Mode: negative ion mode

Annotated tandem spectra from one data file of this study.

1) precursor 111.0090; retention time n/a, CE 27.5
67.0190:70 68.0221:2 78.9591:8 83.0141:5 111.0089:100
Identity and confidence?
C5H3O3-; most likely C5H4O3 as [M-H]-. No structure assigned.
Fragment ions: 111.0089 C5H3O3- precursor; 83.0141 C4H3O2- loss of CO; 67.0190 C4H3O- loss of CO2
Candidates for C5H4O3 [M-H]-, with the chance of each: O=C1C=CC(=CO)O1 (in silico) (0.14); 3-hydroxy-2H-pyran-2-one, O=c1occcc1O (0.08); Citraconic anhydride, CC1=CC(=O)OC1=O (0.05); not listed (0.73)

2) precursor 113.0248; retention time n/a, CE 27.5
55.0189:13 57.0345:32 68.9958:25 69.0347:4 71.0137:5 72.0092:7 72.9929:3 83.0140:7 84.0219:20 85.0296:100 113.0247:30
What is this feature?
C5H5O3-; most likely C5H6O3 as [M-H]-. No structure assigned.
Fragment ions: 113.0247 C5H5O3- precursor; 85.0296 C4H5O2- loss of CO; 83.0140 C4H3O2- loss of CH2O; 71.0137 C3H3O2- loss of C2H2O; 69.0347 C4H5O- loss of CO2; 57.0345 C3H5O- loss of C2O2; 55.0189 C3H3O- loss of C2H2O2
Candidates for C5H6O3 [M-H]-, with the chance of each: CC1=C(O)C(=O)CO1 (0.37); 2-hydroxypent-2-enedial, O=CCC=C(O)C=O (0.12); 2-hydroxy-5-methylfuran-3-one, CC1=CC(=O)C(O)O1 (0.04); not listed (0.47)

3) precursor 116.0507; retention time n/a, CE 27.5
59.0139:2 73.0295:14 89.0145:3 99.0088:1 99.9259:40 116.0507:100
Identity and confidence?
No confident match or formula.

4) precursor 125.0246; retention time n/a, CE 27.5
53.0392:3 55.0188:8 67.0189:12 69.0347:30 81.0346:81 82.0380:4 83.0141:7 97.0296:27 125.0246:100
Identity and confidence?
Ion formula C6H5O3-; adduct and structure open.
Fragment ions: 125.0246 C6H5O3- precursor; 97.0296 C5H5O2- loss of CO; 83.0141 C4H3O2- loss of C2H2O; 81.0346 C5H5O- loss of CO2; 69.0347 C4H5O- loss of C2O2; 67.0189 C4H3O- loss of C2H2O2; 55.0188 C3H3O- loss of C3H2O2

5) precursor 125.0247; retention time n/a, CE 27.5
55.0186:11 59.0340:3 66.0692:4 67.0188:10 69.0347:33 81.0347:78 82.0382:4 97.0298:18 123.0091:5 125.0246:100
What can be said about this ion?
Ion formula C6H5O3-; adduct and structure open.
Fragment ions: 125.0246 C6H5O3- precursor; 97.0298 C5H5O2- loss of CO; 81.0347 C5H5O- loss of CO2; 69.0347 C4H5O- loss of C2O2; 67.0188 C4H3O- loss of C2H2O2; 55.0186 C3H3O- loss of C3H2O2

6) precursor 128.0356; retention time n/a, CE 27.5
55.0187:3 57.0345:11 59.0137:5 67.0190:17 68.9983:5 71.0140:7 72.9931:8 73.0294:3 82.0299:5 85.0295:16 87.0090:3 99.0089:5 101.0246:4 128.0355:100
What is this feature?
Ion formula C5H6NO3-; adduct and structure open.
Fragment ions: 128.0355 C5H6NO3- precursor; 101.0246 C4H5O3- loss of HCN; 99.0089 C4H3O3- loss of CH3N; 87.0090 C3H3O3- loss of C2H3N; 85.0295 C4H5O2- loss of HNCO; 82.0299 C4H4NO- loss of CH2O2; 73.0294 C3H5O2- loss of C2HNO; 72.9931 C2HO3- loss of C3H5N; 71.0140 C3H3O2- loss of C2H3NO; 68.9983 C3HO2- loss of C2H5NO; 67.0190 C4H3O- loss of CH3NO2; 59.0137 C2H3O2- loss of C3H3NO; 57.0345 C3H5O- loss of C2HNO2; 55.0187 C3H3O- loss of C2H3NO2

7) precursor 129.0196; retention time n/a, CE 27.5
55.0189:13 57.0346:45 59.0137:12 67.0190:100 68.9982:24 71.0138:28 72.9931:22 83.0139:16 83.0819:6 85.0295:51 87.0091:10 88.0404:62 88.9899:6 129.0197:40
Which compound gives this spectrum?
Ion formula C5H5O4-; adduct and structure open.
Fragment ions: 129.0197 C5H5O4- precursor; 87.0091 C3H3O3- loss of C2H2O; 85.0295 C4H5O2- loss of CO2; 83.0139 C4H3O2- loss of CH2O2; 72.9931 C2HO3- loss of C3H4O; 71.0138 C3H3O2- loss of C2H2O2; 68.9982 C3HO2- loss of C2H4O2; 67.0190 C4H3O- loss of CH2O3; 59.0137 C2H3O2- loss of C3H2O2; 57.0346 C3H5O- loss of C2O3; 55.0189 C3H3O- loss of C2H2O3

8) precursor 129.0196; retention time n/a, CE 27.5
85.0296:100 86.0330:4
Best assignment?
Ion formula C5H5O4-; adduct and structure open.
Fragment ions: 85.0296 C4H5O2- loss of CO2

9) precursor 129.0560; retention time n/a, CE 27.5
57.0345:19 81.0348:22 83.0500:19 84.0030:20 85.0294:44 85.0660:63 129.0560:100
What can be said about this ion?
Ion formula C6H9O3-; adduct and structure open.
Fragment ions: 129.0560 C6H9O3- precursor; 85.0660 C5H9O- loss of CO2; 85.0294 C4H5O2- loss of C2H4O; 83.0500 C5H7O- loss of CH2O2; 81.0348 C5H5O- loss of CH4O2; 57.0345 C3H5O- loss of C3H4O2

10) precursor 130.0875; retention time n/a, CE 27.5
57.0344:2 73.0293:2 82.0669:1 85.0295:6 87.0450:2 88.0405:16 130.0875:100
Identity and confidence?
Ion formula C6H12NO2-; adduct and structure open. Likely class: Carboxylic acids and derivatives.
Fragment ions: 130.0875 C6H12NO2- precursor; 88.0405 C3H6NO2- loss of C3H6; 87.0450 C4H7O2- loss of C2H5N; 85.0295 C4H5O2- loss of C2H7N; 82.0669 C5H8N- loss of CH4O2; 73.0293 C3H5O2- loss of C3H7N; 57.0344 C3H5O- loss of C3H7NO

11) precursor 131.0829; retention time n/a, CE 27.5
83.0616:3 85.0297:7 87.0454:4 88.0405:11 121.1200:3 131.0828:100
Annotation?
C5H11N2O2-; most likely C5H12N2O2 as [M-H]-. No structure assigned. Likely class: Carboxylic acids and derivatives.
Fragment ions: 131.0828 C5H11N2O2- precursor; 88.0405 C3H6NO2- loss of C2H5N; 87.0454 C4H7O2- loss of CH4N2; 85.0297 C4H5O2- loss of CH6N2; 83.0616 C4H7N2- loss of CH4O2
Candidates for C5H12N2O2 [M-H]-, with the chance of each: Ornithine, NCCCC(N)C(=O)O (0.17); 2-(2-aminoethylamino)propanoic acid, CC(NCCN)C(=O)O (0.14); 2-(1-aminoethylamino)propanoic acid, CC(N)NC(C)C(=O)O (0.10); not listed (0.59)

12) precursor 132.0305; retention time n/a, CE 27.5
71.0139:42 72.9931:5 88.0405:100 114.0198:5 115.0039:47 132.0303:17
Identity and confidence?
[M-H]- of C4H7NO4: Aspartic acid, NC(CC(=O)O)C(=O)O. Likely class: Carboxylic acids and derivatives.
Fragment ions: 132.0303 C4H6NO4- precursor; 115.0039 C4H3O4- loss of NH3; 114.0198 C4H4NO3- loss of H2O; 88.0405 C3H6NO2- loss of CO2; 72.9931 C2HO3- loss of C2H5NO; 71.0139 C3H3O2- loss of CH3NO2
Candidates for C4H7NO4 [M-H]-, with the chance of each: Aspartic acid, NC(CC(=O)O)C(=O)O (0.94); not listed (0.06)

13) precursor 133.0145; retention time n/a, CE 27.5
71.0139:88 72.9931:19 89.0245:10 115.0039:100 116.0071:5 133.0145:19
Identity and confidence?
Ion formula C4H5O5-; adduct and structure open. Likely class: Hydroxy acids and derivatives.
Fragment ions: 133.0145 C4H5O5- precursor; 115.0039 C4H3O4- loss of H2O; 89.0245 C3H5O3- loss of CO2; 72.9931 C2HO3- loss of C2H4O2; 71.0139 C3H3O2- loss of CH2O3

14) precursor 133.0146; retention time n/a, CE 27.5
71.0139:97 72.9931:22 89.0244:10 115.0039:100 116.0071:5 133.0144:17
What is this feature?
Ion formula C4H5O5-; adduct and structure open. Likely class: Hydroxy acids and derivatives.
Fragment ions: 133.0144 C4H5O5- precursor; 115.0039 C4H3O4- loss of H2O; 89.0244 C3H5O3- loss of CO2; 72.9931 C2HO3- loss of C2H4O2; 71.0139 C3H3O2- loss of CH2O3

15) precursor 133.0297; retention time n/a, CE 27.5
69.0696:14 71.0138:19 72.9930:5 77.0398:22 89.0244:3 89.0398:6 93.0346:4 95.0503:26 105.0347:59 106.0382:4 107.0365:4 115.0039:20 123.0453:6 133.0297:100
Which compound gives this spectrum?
Ion formula C8H5O2-; adduct and structure open.
Fragment ions: 133.0297 C8H5O2- precursor; 105.0347 C7H5O- loss of CO; 89.0398 C7H5- loss of CO2; 77.0398 C6H5- loss of C2O2

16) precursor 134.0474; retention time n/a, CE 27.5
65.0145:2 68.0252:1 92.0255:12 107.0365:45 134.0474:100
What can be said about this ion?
[M-H]- of C5H5N5: Adenine, Nc1nc[nH]c2ncnc1-2.
Fragment ions: 134.0474 C5H4N5- precursor; 107.0365 C4H3N4- loss of HCN; 92.0255 C4H2N3- loss of CH2N2
Candidates for C5H5N5 [M-H]-, with the chance of each: Adenine, Nc1nc[nH]c2ncnc1-2 (0.95); not listed (0.05)

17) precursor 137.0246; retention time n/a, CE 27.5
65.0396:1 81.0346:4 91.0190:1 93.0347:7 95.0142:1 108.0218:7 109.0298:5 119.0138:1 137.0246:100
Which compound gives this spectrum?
Ion formula C7H5O3-; adduct and structure open. Likely class: Organooxygen compounds.
Fragment ions: 137.0246 C7H5O3- precursor; 109.0298 C6H5O2- loss of CO; 108.0218 C6H4O2-•; 95.0142 C5H3O2- loss of C2H2O; 93.0347 C6H5O- loss of CO2; 81.0346 C5H5O- loss of C2O2; 65.0396 C5H5- loss of C2O3

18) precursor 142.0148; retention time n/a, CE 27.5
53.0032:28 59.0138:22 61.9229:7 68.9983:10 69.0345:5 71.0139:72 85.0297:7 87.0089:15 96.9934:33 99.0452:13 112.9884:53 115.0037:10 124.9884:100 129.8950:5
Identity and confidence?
C5H4NO4-; most likely C5H5NO4 as [M-H]-. No structure assigned.
Fragment ions: 115.0037 C4H3O4- loss of HCN; 112.9884 C4HO4- loss of CH3N; 96.9934 C4HO3- loss of CH3NO; 87.0089 C3H3O3- loss of C2HNO; 71.0139 C3H3O2- loss of C2HNO2; 68.9983 C3HO2- loss of C2H3NO2; 59.0138 C2H3O2- loss of C3HNO2; 53.0032 C3HO- loss of C2H3NO3

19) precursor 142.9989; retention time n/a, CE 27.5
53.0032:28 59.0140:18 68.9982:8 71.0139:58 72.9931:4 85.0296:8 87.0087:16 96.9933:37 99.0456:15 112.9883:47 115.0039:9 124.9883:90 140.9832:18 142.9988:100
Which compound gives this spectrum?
Ion formula C5H3O5-; adduct and structure open.
Fragment ions: 142.9988 C5H3O5- precursor; 115.0039 C4H3O4- loss of CO; 112.9883 C4HO4- loss of CH2O; 96.9933 C4HO3- loss of CH2O2; 87.0087 C3H3O3- loss of C2O2; 72.9931 C2HO3- loss of C3H2O2; 71.0139 C3H3O2- loss of C2O3; 68.9982 C3HO2- loss of C2H2O3; 59.0140 C2H3O2- loss of C3O3; 53.0032 C3HO- loss of C2H2O4

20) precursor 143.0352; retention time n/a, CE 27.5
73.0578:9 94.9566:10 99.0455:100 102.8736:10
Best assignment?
C6H7O4-; most likely C6H8O4 as [M-H]-. No structure assigned.
Fragment ions: 99.0455 C5H7O2- loss of CO2
Candidates for C6H8O4 [M-H]-, with the chance of each: Lactide, CC1OC(=O)C(C)OC1=O (0.28); 1,1-Cyclobutanedicarboxylic acid, O=C(O)C1(C(=O)O)CCC1 (0.07); 2-hexenedioic acid, O=C(O)C=CCCC(=O)O (0.07); not listed (0.58)
